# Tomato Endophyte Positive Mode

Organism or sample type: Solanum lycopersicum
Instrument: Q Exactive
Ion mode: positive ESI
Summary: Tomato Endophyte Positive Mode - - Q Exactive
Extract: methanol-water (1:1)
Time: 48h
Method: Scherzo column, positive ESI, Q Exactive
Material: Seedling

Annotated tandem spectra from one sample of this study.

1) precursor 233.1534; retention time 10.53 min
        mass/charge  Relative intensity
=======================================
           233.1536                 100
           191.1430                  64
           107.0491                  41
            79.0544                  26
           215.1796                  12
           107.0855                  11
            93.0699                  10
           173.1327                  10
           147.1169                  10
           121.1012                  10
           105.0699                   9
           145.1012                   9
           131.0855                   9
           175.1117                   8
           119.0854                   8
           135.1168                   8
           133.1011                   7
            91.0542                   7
The ion is C15H21O2+. Confidence 0.99.

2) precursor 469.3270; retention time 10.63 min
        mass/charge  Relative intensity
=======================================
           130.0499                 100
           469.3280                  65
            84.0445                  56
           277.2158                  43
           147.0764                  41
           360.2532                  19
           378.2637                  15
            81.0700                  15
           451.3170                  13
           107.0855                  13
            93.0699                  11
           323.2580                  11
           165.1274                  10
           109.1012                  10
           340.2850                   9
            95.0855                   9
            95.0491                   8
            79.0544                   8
Assigned ions: 378.2637 C22H36NO4+, 360.2532 C22H34NO3+, 277.2158 C18H29O2+, 147.0764 C5H11N2O3+, 130.0499 C5H8NO3+, 84.0445 C4H6NO+. Likely formula C25H44N2O6 ([M+H]+, ion C25H45N2O6+). Likely class: Carboxylic acids and derivatives. Confidence 0.90.

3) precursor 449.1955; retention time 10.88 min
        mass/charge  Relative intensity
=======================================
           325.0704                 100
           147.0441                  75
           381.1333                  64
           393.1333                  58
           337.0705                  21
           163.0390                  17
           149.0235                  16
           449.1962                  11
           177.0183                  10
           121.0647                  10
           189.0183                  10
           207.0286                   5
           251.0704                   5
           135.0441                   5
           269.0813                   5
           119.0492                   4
Peaks explained: 325.0704 C18H13O6+, 147.0441 C9H7O2+. Likely formula C27H28O6 ([M+H]+, ion C27H29O6+). Confidence 0.97.
Possible structures for C27H28O6 [M+H]+ (probability): Aspulvinone O, CC(C)=CCc1cc(C=C2OC(=O)C(c3cc(CC=C(C)C)c(O)cc3O)=C2O)ccc1O, p=27% | CC(C)=CCc1cc(C=C2OC(=O)C(c3cc4c(cc3O)OC(C)(C)CC4)=C2O)ccc1O, p=3% | CC(C)=CCc1cc(C2=C(O)C(=Cc3cc(CC=C(C)C)c(O)cc3O)OC2=O)ccc1O (in silico), p=3% | something else, p=67%

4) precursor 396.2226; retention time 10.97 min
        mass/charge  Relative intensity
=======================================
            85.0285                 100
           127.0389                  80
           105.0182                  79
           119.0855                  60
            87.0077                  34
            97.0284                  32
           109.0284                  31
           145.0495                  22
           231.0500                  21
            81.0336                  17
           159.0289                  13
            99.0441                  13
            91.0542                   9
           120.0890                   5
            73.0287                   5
Main product ions: 127.0389 C6H7O3+, 119.0855 C9H11+, 105.0182 C3H5O4+, 85.0285 C4H5O2+. Likely formula C17H30O9 ([M+NH4]+, ion C17H34NO9+). Confidence 0.98.
Possible structures for C17H30O9 [M+NH4]+ (probability): CCCCCCCCOC1OC(COC(=O)CC(=O)O)C(O)C(O)C1O (in silico), p=17% | something else, p=83%

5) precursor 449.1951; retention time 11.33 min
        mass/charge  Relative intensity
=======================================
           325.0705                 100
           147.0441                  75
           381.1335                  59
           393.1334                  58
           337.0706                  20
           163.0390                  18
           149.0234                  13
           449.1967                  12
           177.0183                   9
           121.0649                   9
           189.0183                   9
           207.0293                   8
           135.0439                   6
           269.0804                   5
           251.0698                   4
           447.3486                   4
Likely formula C27H28O6 ([M+H]+, ion C27H29O6+). Confidence 0.97.
Possible structures for C27H28O6 [M+H]+ (probability): Aspulvinone O, CC(C)=CCc1cc(C=C2OC(=O)C(c3cc(CC=C(C)C)c(O)cc3O)=C2O)ccc1O, p=27% | CC(C)=CCc1cc(C=C2OC(=O)C(c3cc4c(cc3O)OC(C)(C)CC4)=C2O)ccc1O, p=3% | CC(C)=CCc1cc(C2=C(O)C(=Cc3cc(CC=C(C)C)c(O)cc3O)OC2=O)ccc1O (in silico), p=3% | something else, p=67%

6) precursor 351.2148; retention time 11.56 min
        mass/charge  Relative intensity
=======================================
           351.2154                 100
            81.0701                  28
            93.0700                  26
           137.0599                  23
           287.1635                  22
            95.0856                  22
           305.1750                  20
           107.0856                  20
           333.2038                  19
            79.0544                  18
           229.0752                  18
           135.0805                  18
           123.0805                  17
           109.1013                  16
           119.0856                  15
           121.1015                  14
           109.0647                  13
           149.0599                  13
Peaks explained: 137.0599 C8H9O2+, 107.0856 C8H11+, 95.0856 C7H11+, 93.0700 C7H9+, 81.0701 C6H9+, 79.0544 C6H7+. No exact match. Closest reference: FA 18:3;O2 ([M+H-H2O]+ 293.2111), shifted by +58.0055 (+C2H2O2). Ion formula C20H31O5+. Treat the relationship as a lead only.

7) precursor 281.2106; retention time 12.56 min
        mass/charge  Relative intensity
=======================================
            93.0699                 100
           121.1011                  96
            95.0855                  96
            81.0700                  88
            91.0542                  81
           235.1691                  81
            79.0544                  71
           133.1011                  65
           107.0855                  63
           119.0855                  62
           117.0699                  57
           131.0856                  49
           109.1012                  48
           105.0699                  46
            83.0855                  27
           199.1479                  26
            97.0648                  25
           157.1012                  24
Main product ions: 121.1011 C9H13+, 93.0699 C7H9+. Level 3: related to the [M+H]+ ion of 8-[3-oxo-2-[(E)-pent-2-enyl]cyclopenten-1-yl]octanoic acid, CCC=CCC1=C(CCCCCCCC(=O)O)CCC1=O, with -C (-12.0000 Da). So [M+H]+ of C17H28O3. The formula is firmer than the structure.

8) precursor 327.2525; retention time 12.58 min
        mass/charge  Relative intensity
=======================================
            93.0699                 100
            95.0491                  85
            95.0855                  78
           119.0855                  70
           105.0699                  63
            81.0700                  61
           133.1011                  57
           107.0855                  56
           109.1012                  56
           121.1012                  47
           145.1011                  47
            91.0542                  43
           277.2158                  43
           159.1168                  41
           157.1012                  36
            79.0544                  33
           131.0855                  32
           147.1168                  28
Fragment formulas: 133.1011 C10H13+, 119.0855 C9H11+, 105.0699 C8H9+, 95.0855 C7H11+, 93.0699 C7H9+, 81.0700 C6H9+. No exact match. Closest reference: terpestacin, CC1=CCC2(C)C(=O)C(=O)C(=C(C)CO)C2CCC(C)C(O)CCC(C)=CCC1 ([M+H]+ 403.2843), shifted by -76.0313 (-C6H4). That gives C19H34O4 ([M+H]+). The scaffold is a hypothesis.

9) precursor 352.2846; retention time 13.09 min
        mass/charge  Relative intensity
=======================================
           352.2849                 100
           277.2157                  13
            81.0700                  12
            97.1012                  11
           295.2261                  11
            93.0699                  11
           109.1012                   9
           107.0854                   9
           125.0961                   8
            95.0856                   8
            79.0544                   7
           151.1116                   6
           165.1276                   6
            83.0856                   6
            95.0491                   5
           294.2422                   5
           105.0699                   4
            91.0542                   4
Fragment formulas: 295.2261 C18H31O3+, 277.2157 C18H29O2+, 97.1012 C7H13+, 81.0700 C6H9+. The ion is C21H38NO3+. Confidence 0.99.

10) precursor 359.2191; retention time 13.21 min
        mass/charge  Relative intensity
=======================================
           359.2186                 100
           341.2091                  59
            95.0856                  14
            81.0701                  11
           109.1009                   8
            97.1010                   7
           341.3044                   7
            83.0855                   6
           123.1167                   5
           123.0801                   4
Main product ions: 341.2091 C20H30NaO3+, 109.1009 C8H13+, 97.1010 C7H13+, 95.0856 C7H11+, 83.0855 C6H11+, 81.0701 C6H9+. Likely formula C20H32O4 ([M+Na]+, ion C20H32NaO4+). Confidence 0.98.
Possible structures for C20H32O4 [M+Na]+ (probability): PGB1, CCCCCC(O)C=CC1=C(CCCCCCC(=O)O)C(=O)CC1, p=24% | CC1CCC2(C)C(CO)=CCCC2C1(C)CCC(=CC(=O)O)CO, p=4% | something else, p=72%

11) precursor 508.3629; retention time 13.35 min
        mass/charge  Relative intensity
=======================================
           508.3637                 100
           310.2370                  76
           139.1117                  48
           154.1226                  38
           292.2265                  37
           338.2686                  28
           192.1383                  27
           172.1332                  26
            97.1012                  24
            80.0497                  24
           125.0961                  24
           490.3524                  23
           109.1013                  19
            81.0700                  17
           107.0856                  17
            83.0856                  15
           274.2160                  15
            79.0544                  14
Peaks explained: 310.2370 C18H32NO3+, 154.1226 C9H16NO+, 139.1117 C9H15O+. Best ion formula, uncertain: C29H50NO6+. Confidence 0.78.

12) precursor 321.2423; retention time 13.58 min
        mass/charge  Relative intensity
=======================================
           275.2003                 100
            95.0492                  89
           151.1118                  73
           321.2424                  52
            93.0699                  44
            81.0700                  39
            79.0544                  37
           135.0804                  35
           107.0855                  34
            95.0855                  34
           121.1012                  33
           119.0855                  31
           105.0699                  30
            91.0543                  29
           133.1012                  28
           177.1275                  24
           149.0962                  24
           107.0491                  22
Fragments: 275.2003 C18H27O2+, 151.1118 C10H15O+, 95.0492 C6H7O+. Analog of 8-[3-oxo-2-[(E)-pent-2-enyl]cyclopenten-1-yl]octanoic acid (CCC=CCC1=C(CCCCCCCC(=O)O)CCC1=O); mass difference +28.0313, +C2H4. Likely C20H32O3, observed as [M+H]+. The link is tentative.
